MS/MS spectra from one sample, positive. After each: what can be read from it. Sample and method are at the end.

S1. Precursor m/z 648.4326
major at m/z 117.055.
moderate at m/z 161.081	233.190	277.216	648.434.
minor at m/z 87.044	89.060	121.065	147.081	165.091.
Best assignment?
C33H62NO11+; most likely C33H58O11 as [M+NH4]+. No structure assigned. (p = 0.98). Observed at 10.7 min.
Candidates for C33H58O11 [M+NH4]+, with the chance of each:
0.19 COC(=O)COCCOCCOCCOCCOCCOCCOCCOCCOc1ccc(C(C)(C)CC(C)(C)C)cc1 (in silico)
0.04 CCCCCCCCc1ccc(OCCOCCOCCOCCOCCOCCOCCOCCOCC(=O)OC)cc1
0.77 not listed
Peaks:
87.044 C4H7O2+
89.060 C4H9O2+
117.055 C5H9O3+
121.065 C8H9O+
147.081 C10H11O+
161.081 C7H13O4+
165.091 C10H13O2+
233.190 C16H25O+
277.216 C18H29O2+
648.434 C33H62NO11+ (precursor)

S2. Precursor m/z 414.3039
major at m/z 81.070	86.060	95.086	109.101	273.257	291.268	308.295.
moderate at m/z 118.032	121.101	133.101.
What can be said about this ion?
Best ion formula, uncertain: C23H44NO3S+. (p = 0.83). Observed at 11.0 min.
Peaks:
81.070 C6H9+
86.060 C4H8NO+
95.086 C7H11+
109.101 C8H13+
118.032 C4H8NOS+
121.101 C9H13+
133.101 C10H13+
273.257 C20H33+
291.268 C20H35O+
308.295 C20H38NO+

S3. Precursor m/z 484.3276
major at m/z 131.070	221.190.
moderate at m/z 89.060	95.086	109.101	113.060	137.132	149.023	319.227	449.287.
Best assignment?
C26H46NO7+; most likely C26H42O7 as [M+NH4]+. No structure assigned. (p = 0.97). Observed at 11.0 min.
Peaks:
95.086 C7H11+
109.101 C8H13+
113.060 C6H9O2+
131.070 C6H11O3+
137.132 C10H17+
149.023 C8H5O3+
221.190 C15H25O+
319.227 C20H31O3+

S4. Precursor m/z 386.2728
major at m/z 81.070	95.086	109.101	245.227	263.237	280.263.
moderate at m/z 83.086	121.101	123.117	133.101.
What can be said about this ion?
Formula only (level 4): C21H39NO3S, [M+H]+. Observed at 10.8 min.
Peaks:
81.070 C6H9+
83.086 C6H11+
95.086 C7H11+
109.101 C8H13+
121.101 C9H13+
123.117 C9H15+
133.101 C10H13+
245.227 C18H29+
263.237 C18H31O+
280.263 C18H34NO+

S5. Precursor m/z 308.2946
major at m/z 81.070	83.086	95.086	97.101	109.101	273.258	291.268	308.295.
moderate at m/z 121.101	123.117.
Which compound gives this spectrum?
Composition C20H38NO+; not identified further. (p = 1.00). Observed at 11.4 min.
Peaks:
81.070 C6H9+
83.086 C6H11+
95.086 C7H11+
97.101 C7H13+
109.101 C8H13+
121.101 C9H13+
123.117 C9H15+
273.258 C20H33+ (loss of H2O + NH3)
291.268 C20H35O+ (loss of NH3)
308.295 C20H38NO+ (precursor)

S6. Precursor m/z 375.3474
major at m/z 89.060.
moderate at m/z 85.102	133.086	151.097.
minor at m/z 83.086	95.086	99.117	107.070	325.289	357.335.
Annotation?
Composition C22H47O4+; not identified further. Likely class: Organooxygen compounds. (p = 1.00). Observed at 11.9 min.
Peaks:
85.102 C6H13+
107.070 C4H11O3+
151.097 C6H15O4+

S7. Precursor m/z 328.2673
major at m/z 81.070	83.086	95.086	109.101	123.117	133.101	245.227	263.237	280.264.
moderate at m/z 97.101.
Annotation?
C19H38NOS+ fits the precursor and fragments; [M+H]+ of C19H37NOS. Structure not assigned. Observed at 10.5 min.
Peaks:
81.070 C6H9+
83.086 C6H11+
95.086 C7H11+
97.101 C7H13+
109.101 C8H13+
123.117 C9H15+
133.101 C10H13+
245.227 C18H29+ (loss of CH9NOS)
263.237 C18H31O+ (loss of CH7NS)
280.264 C18H34NO+ (loss of CH4S)

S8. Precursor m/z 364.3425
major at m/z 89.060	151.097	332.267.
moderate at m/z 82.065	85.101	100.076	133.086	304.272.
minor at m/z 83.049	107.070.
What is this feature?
Composition C20H46NO4+; not identified further. (p = 0.98). Observed at 11.3 min.
Peaks:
83.049 C5H7O+
85.101 C6H13+
107.070 C4H11O3+
151.097 C6H15O4+

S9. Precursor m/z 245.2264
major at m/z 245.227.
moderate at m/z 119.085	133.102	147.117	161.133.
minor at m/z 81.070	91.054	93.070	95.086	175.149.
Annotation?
Composition C18H29+; not identified further. (p = 1.00). Observed at 11.0 min.
Peaks:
81.070 C6H9+
91.054 C7H7+
93.070 C7H9+
95.086 C7H11+
119.085 C9H11+
133.102 C10H13+
147.117 C11H15+ (loss of C7H14)
161.133 C12H17+ (loss of C6H12)
175.149 C13H19+ (loss of C5H10)
245.227 C18H29+ (precursor)

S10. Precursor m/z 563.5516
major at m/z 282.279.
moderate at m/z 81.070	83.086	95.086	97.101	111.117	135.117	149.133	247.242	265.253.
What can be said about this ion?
Composition C36H71N2O2+; not identified further. Likely class: Fatty Acyls. (p = 1.00). Observed at 11.2 min.
Peaks:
81.070 C6H9+
83.086 C6H11+
95.086 C7H11+
97.101 C7H13+
111.117 C8H15+
135.117 C10H15+
149.133 C11H17+
247.242 C18H31+
265.253 C18H33O+
282.279 C18H36NO+

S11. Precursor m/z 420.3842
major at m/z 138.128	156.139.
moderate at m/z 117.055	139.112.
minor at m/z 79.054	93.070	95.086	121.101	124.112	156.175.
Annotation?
Composition C27H50NO2+; not identified further. (p = 0.97). Observed at 12.1 min.
Peaks:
93.070 C7H9+
95.086 C7H11+
121.101 C9H13+
124.112 C8H14N+
138.128 C9H16N+
139.112 C9H15O+
156.139 C9H18NO+
156.175 C10H22N+

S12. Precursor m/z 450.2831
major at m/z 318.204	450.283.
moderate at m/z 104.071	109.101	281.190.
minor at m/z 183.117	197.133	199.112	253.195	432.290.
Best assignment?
C23H41NNaO6+; most likely C23H41NO6 as [M+Na]+. No structure assigned. (p = 0.95). Observed at 10.2 min.
Peaks:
104.071 C4H10NO2+
109.101 C8H13+
183.117 C14H15+
197.133 C15H17+
199.112 C14H15O+
281.190 C20H25O+
318.204 C17H29NNaO3+
450.283 C23H41NNaO6+ (precursor)

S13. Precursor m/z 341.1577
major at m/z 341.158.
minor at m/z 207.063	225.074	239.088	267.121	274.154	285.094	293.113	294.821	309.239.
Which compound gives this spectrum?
C15H26NaO7+; most likely C15H26O7 as [M+Na]+. No structure assigned. (p = 0.94). Observed at 12.0 min.
Peaks:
207.063 C9H12NaO4+
225.074 C9H14NaO5+
267.121 C12H20NaO5+ (loss of C3H6O2)
285.094 C11H18NaO7+ (loss of C4H8)
341.158 C15H26NaO7+ (precursor)

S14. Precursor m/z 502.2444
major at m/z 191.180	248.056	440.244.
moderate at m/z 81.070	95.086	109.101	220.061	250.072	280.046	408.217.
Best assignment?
Composition C27H36NO8+; not identified further. (p = 0.97). Observed at 10.3 min.
Peaks:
81.070 C6H9+
95.086 C7H11+
109.101 C8H13+
191.180 C14H23+
220.061 C11H10NO4+
248.056 C12H10NO5+
250.072 C12H12NO5+
280.046 C12H10NO7+
408.217 C25H30NO4+ (loss of C2H6O4)
440.244 C26H34NO5+ (loss of CH2O3)

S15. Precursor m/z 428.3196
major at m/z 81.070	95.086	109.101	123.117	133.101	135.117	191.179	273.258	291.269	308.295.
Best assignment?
Best ion formula, uncertain: C24H46NO3S+. (p = 0.52). Observed at 11.2 min.
Peaks:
81.070 C6H9+
95.086 C7H11+
109.101 C8H13+
123.117 C9H15+
133.101 C10H13+
135.117 C10H15+
191.179 C14H23+
273.258 C20H33+
291.269 C20H35O+
308.295 C20H38NO+

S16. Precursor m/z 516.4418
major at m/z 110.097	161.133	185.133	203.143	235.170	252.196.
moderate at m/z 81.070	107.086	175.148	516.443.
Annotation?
C33H58NO3+; most likely C33H57NO3 as [M+H]+. No structure assigned. (p = 0.71). Observed at 12.7 min.
Peaks:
81.070 C6H9+
107.086 C8H11+
110.097 C7H12N+
161.133 C12H17+
175.148 C13H19+
185.133 C14H17+
203.143 C14H19O+
235.170 C15H23O2+
252.196 C15H26NO2+
516.443 C33H58NO3+ (precursor)

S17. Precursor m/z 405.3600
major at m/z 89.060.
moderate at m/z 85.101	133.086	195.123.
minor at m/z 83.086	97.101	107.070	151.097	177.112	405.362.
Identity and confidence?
C23H49O5+; most likely C23H48O5 as [M+H]+. No structure assigned. (p = 0.96). Observed at 11.6 min.
Candidates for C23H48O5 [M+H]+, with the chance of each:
0.30 2-[2-[2-(2-pentadecoxyethoxy)ethoxy]ethoxy]ethanol, CCCCCCCCCCCCCCCOCCOCCOCCOCCO
0.04 CC(C)CCCC(C)CCCC(C)CCOCCOCCOCCOCCO
0.66 not listed
Peaks:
85.101 C6H13+
107.070 C4H11O3+
151.097 C6H15O4+
195.123 C8H19O5+
405.362 C23H49O5+ (precursor)

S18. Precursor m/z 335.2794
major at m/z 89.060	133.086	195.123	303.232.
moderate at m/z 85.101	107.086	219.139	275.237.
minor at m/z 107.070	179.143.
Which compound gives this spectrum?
C18H39O5+; most likely C18H38O5 as [M+H]+. No structure assigned. Likely class: Organooxygen compounds. (p = 0.99). Observed at 10.3 min.
Candidates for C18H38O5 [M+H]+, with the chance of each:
0.18 2-[2-[2-(2-decoxyethoxy)ethoxy]ethoxy]ethanol, CCCCCCCCCCOCCOCCOCCOCCO
0.82 not listed
Peaks:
85.101 C6H13+
107.070 C4H11O3+
107.086 C8H11+
179.143 C12H19O+
195.123 C8H19O5+

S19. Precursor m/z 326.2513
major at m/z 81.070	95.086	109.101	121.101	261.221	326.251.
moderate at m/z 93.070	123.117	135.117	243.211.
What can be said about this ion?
The ion is best explained as C19H36NOS+. Observed at 10.7 min.
Peaks:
81.070 C6H9+
93.070 C7H9+
95.086 C7H11+
109.101 C8H13+
121.101 C9H13+
123.117 C9H15+
135.117 C10H15+
243.211 C18H27+ (loss of CH9NOS)
261.221 C18H29O+ (loss of CH7NS)
326.251 C19H36NOS+ (precursor)

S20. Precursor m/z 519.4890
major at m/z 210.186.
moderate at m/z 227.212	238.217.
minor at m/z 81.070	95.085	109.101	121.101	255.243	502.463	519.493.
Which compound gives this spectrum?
Composition C33H63N2O2+; not identified further. (p = 0.97). Observed at 12.7 min.
Peaks:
210.186 C13H24NO+
227.212 C13H27N2O+
238.217 C15H28NO+
502.463 C33H60NO2+ (loss of NH3)
519.493 C33H63N2O2+ (precursor)

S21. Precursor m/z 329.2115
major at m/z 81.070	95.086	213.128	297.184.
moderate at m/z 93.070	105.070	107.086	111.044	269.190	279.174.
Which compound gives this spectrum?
Composition C21H29O3+; not identified further. (p = 1.00). Observed at 10.6 min.
Peaks:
81.070 C6H9+
93.070 C7H9+
95.086 C7H11+
105.070 C8H9+
107.086 C8H11+
111.044 C6H7O2+
213.128 C15H17O+
269.190 C19H25O+ (loss of C2H4O2)
279.174 C20H23O+ (loss of CH6O2)
297.184 C20H25O2+ (loss of CH4O)

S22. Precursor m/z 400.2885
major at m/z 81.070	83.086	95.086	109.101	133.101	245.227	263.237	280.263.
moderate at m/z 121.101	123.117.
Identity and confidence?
Level 4: C22H41NO3S | [M+H]+. Observed at 10.8 min.
Peaks:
81.070 C6H9+
83.086 C6H11+
95.086 C7H11+
109.101 C8H13+
121.101 C9H13+
123.117 C9H15+
133.101 C10H13+
245.227 C18H29+
263.237 C18H31O+
280.263 C18H34NO+

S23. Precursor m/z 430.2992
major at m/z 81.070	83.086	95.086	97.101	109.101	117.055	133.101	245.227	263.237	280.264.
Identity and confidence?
Best formula C23H43NO4S as [M+H]+; not identified further. Observed at 10.5 min.
Peaks:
81.070 C6H9+
83.086 C6H11+
95.086 C7H11+
97.101 C7H13+
109.101 C8H13+
117.055 C5H9O3+
133.101 C10H13+
245.227 C18H29+
263.237 C18H31O+
280.264 C18H34NO+

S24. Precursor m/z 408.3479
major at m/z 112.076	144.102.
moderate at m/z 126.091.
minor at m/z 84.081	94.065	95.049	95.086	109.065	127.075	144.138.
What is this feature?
Composition C25H46NO3+; not identified further. (p = 0.93). Observed at 11.5 min.
Peaks:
84.081 C5H10N+
112.076 C6H10NO+
126.091 C7H12NO+
144.102 C7H14NO2+

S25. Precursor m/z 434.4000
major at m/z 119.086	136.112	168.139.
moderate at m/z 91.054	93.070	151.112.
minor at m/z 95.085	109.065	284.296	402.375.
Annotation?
Composition C28H52NO2+; not identified further. (p = 0.96). Observed at 13.0 min.
Peaks:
91.054 C7H7+
93.070 C7H9+
95.085 C7H11+
119.086 C9H11+
136.112 C9H14N+
151.112 C10H15O+
168.139 C10H18NO+
284.296 C18H38NO+
402.375 C27H48NO+ (loss of CH4O)

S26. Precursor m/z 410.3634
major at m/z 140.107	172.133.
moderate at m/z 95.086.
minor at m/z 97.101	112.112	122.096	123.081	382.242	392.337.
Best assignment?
C25H48NO3+; most likely C25H47NO3 as [M+H]+. No structure assigned. (p = 0.92). Observed at 11.8 min.
Peaks:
95.086 C7H11+
97.101 C7H13+
123.081 C8H11O+
140.107 C8H14NO+
172.133 C9H18NO2+

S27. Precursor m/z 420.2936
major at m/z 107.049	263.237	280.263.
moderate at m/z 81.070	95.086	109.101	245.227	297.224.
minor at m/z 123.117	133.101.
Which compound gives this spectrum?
Best ion formula, uncertain: C25H42NO2S+. (p = 0.56). Observed at 10.8 min.
Peaks:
81.070 C6H9+
95.086 C7H11+
107.049 C7H7O+
109.101 C8H13+
123.117 C9H15+
133.101 C10H13+
245.227 C18H29+
263.237 C18H31O+
280.263 C18H34NO+
297.224 C18H33OS+

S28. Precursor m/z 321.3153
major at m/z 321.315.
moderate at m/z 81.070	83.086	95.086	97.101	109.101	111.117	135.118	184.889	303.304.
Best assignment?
Composition C22H41O+; not identified further. (p = 1.00). Observed at 12.4 min.
Peaks:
81.070 C6H9+
83.086 C6H11+
95.086 C7H11+
97.101 C7H13+
109.101 C8H13+
111.117 C8H15+
135.118 C10H15+
303.304 C22H39+ (loss of H2O)
321.315 C22H41O+ (precursor)

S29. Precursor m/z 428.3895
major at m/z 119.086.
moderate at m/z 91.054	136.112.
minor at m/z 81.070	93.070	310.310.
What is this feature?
Composition C29H50NO+; not identified further. (p = 0.98). Observed at 13.0 min.
Peaks:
91.054 C7H7+
93.070 C7H9+
119.086 C9H11+
136.112 C9H14N+
310.310 C20H40NO+

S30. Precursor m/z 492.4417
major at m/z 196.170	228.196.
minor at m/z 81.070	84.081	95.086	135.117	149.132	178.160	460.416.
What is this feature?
Composition C31H58NO3+; not identified further. (p = 0.97). Observed at 12.9 min.
Peaks:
81.070 C6H9+
95.086 C7H11+
196.170 C12H22NO+
228.196 C13H26NO2+
460.416 C30H54NO2+ (loss of CH4O)

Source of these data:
Source given for the study: environmental samples
MS platform: Q Exactive
Preparation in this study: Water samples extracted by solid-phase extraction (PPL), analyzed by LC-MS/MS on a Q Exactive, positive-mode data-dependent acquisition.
Setting: coral reef, Moorea
Material: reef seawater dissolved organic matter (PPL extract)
Extract: solid-phase extraction (PPL)
Project: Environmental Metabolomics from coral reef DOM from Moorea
